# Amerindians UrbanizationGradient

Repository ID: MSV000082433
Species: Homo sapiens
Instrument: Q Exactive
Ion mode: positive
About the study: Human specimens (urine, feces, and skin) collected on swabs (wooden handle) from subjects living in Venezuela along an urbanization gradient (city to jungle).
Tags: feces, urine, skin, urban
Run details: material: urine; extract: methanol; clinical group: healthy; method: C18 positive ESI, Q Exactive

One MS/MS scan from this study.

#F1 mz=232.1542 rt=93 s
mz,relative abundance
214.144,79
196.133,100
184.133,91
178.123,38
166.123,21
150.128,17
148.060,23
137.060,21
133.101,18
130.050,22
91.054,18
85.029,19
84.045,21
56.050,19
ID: Ion formula C11H22NO4+; adduct and structure open.
Peak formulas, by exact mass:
  214.144 = C11H20NO3+
  196.133 = C11H18NO2+
  184.133 = C10H18NO2+
  178.123 = C11H16NO+
  166.123 = C10H16NO+
  150.128 = C10H16N+
  148.060 = C5H10NO4+
  137.060 = C8H9O2+
  133.101 = C10H13+
  130.050 = C5H8NO3+
  91.054 = C7H7+
  85.029 = C4H5O2+
  84.045 = C4H6NO+
  56.050 = C3H6N+
